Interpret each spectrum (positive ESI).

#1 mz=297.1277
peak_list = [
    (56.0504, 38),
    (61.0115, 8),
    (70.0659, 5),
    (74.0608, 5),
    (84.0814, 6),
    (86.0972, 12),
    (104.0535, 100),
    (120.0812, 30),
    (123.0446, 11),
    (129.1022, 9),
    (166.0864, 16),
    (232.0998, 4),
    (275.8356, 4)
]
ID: Level 2: H-Met-Phe-OH | C14H20N2O3S | [M+H]+ | CSCCC(N)C(=O)NC(Cc1ccccc1)C(=O)O. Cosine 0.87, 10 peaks. Elutes at 2.3 min.
Peak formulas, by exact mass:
  232.0998 = C10H18NO3S+ (loss of C4H3N)
  166.0864 = C9H12NO2+ (loss of C5H9NOS)
  120.0812 = C8H10N+ phenylalanine immonium
  104.0535 = C4H10NS+ (loss of C10H11NO3)
  86.0972 = C5H12N+
  84.0814 = C5H10N+
  74.0608 = C3H8NO+
  70.0659 = C4H8N+
  61.0115 = C2H5S+
  56.0504 = C3H6N+

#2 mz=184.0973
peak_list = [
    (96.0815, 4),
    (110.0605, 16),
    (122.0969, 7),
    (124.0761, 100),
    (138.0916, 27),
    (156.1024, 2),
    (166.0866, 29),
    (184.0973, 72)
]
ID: Likely formula C9H13NO3 ([M+H]+, ion C9H14NO3+). Elutes at 2.3 min.
Structure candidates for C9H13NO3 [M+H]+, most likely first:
  CC1(C)OC(=O)C2C(=O)NCCC21 7%
  O=C(O)CC12CCCN1C(=O)CC2 (in silico) 4%
  not listed 89%
Peak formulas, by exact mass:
  184.0973 = C9H14NO3+ precursor
  166.0866 = C9H12NO2+ (loss of H2O)
  138.0916 = C8H12NO+ (loss of CH2O2)
  124.0761 = C7H10NO+ (loss of C2H4O2)
  122.0969 = C8H12N+ (loss of CH2O3)
  110.0605 = C6H8NO+ (loss of C3H6O2)
  96.0815 = C6H10N+ (loss of C3H4O3)

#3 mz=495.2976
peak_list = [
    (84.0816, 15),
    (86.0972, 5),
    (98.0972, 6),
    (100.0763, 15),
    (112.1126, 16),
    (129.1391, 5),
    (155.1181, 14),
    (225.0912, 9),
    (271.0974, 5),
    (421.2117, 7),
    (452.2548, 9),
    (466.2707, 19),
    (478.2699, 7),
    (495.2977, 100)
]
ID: Likely formula C28H38N4O4 ([M+H]+, ion C28H39N4O4+). Elutes at 2.3 min.
Structure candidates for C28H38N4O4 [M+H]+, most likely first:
  O=C1CC2NCCCNCCCCN(CCCN1)C(=O)CCc1ccc(O)c(c1)Oc1ccc2cc1 (in silico) 17%
  O=C1CC2NCCCNCCCCN(CCCN1)C(=O)C(Cc1ccc(O)cc1)c1cc2ccc1O (in silico) 3%
  not listed 80%
Peak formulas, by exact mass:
  495.2977 = C28H39N4O4+ precursor
  478.2699 = C28H36N3O4+ (loss of NH3)
  466.2707 = C27H36N3O4+ (loss of CH3N)
  452.2548 = C26H34N3O4+ (loss of C2H5N)
  421.2117 = C25H29N2O4+ (loss of C3H10N2)
  225.0912 = C15H13O2+
  155.1181 = C8H15N2O+
  129.1391 = C7H17N2+
  112.1126 = C7H14N+
  100.0763 = C5H10NO+
  98.0972 = C6H12N+
  86.0972 = C5H12N+
  84.0816 = C5H10N+

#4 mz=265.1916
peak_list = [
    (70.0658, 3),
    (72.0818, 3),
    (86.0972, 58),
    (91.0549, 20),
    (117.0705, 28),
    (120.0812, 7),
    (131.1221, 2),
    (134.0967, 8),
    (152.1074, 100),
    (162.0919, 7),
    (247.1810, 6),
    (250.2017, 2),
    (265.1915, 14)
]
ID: The ion is C15H25N2O2+. Elutes at 2.4 min.
Peak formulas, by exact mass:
  265.1915 = C15H25N2O2+ precursor
  247.1810 = C15H23N2O+ (loss of H2O)
  162.0919 = C10H12NO+ (loss of C5H13NO)
  152.1074 = C9H14NO+ (loss of C6H11NO)
  134.0967 = C9H12N+ (loss of C6H13NO2)
  120.0812 = C8H10N+ (loss of C7H15NO2)
  117.0705 = C9H9+ (loss of C6H16N2O2)
  91.0549 = C7H7+ (loss of C8H18N2O2)
  86.0972 = C5H12N+ (loss of C10H13NO2)

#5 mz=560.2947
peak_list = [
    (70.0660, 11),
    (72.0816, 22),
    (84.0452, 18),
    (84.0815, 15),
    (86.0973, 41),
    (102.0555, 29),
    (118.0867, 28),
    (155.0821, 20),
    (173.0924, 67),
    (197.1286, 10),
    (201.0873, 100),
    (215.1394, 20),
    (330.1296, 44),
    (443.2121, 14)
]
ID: Likely formula C24H41N5O10 ([M+H]+, ion C24H42N5O10+). Elutes at 2.4 min.
Peak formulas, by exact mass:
  330.1296 = C13H20N3O7+
  215.1394 = C10H19N2O3+
  201.0873 = C8H13N2O4+
  197.1286 = C10H17N2O2+
  173.0924 = C7H13N2O3+
  155.0821 = C7H11N2O2+
  118.0867 = C5H12NO2+
  102.0555 = C4H8NO2+
  86.0973 = C5H12N+
  84.0815 = C5H10N+
  84.0452 = C4H6NO+
  72.0816 = C4H10N+
  70.0660 = C4H8N+

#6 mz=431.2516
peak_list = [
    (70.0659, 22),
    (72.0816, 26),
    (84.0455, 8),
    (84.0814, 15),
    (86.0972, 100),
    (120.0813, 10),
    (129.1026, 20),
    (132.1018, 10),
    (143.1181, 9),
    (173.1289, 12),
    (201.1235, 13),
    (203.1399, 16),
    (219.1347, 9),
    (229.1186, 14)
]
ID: Likely formula C19H34N4O7 ([M+H]+, ion C19H35N4O7+). Elutes at 2.4 min.
Peak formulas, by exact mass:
  229.1186 = C10H17N2O4+
  219.1347 = C9H19N2O4+
  203.1399 = C9H19N2O3+
  201.1235 = C9H17N2O3+
  173.1289 = C8H17N2O2+
  143.1181 = C7H15N2O+
  132.1018 = C6H14NO2+
  129.1026 = C6H13N2O+
  120.0813 = C8H10N+
  86.0972 = C5H12N+
  84.0814 = C5H10N+
  84.0455 = C4H6NO+
  72.0816 = C4H10N+
  70.0659 = C4H8N+

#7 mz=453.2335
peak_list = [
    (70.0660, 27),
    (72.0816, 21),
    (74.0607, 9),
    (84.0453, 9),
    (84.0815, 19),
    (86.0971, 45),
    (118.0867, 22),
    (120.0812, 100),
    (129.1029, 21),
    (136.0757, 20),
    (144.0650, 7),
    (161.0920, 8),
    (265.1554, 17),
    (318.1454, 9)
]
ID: Likely formula C21H32N4O7 ([M+H]+, ion C21H33N4O7+). Elutes at 2.4 min.
Structure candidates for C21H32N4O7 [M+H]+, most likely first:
  CC(C)C(NC(=O)C(Cc1ccccc1)NC(=O)C(CO)NC(=O)C(N)C(C)O)C(=O)O (in silico) 17%
  not listed 83%
Peak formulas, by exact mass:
  318.1454 = C16H20N3O4+ (loss of C5H13NO3)
  265.1554 = C14H21N2O3+ (loss of C7H12N2O4)
  161.0920 = C6H13N2O3+
  144.0650 = C6H10NO3+
  136.0757 = C8H10NO+
  129.1029 = C6H13N2O+
  120.0812 = C8H10N+
  118.0867 = C5H12NO2+
  86.0971 = C5H12N+
  84.0815 = C5H10N+
  84.0453 = C4H6NO+
  74.0607 = C3H8NO+
  72.0816 = C4H10N+
  70.0660 = C4H8N+

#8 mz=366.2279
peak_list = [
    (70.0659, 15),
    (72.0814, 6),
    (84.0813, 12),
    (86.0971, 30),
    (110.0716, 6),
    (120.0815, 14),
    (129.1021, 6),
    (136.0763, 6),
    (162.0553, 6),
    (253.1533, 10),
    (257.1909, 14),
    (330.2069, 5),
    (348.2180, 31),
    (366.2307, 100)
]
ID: Tentative composition C20H32NO5+. Elutes at 2.6 min.
Peak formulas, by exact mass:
  366.2307 = C20H32NO5+ precursor
  348.2180 = C20H30NO4+ (loss of H2O)
  330.2069 = C20H28NO3+ (loss of 2 H2O)
  257.1909 = C18H25O+ (loss of C2H7NO4)
  162.0553 = C9H8NO2+
  136.0763 = C8H10NO+
  120.0815 = C8H10N+
  86.0971 = C5H12N+
  84.0813 = C5H10N+
  72.0814 = C4H10N+
  70.0659 = C4H8N+

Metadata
Species: Homo sapiens
Mass spectrometer: Q Exactive
Method: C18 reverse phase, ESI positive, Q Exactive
Extract: methanol-water (1:1)
Clinical group: rheumatoid arthritis
Treatment: anti-inflammatory diet
Time: visit T1
Material: feces
Study: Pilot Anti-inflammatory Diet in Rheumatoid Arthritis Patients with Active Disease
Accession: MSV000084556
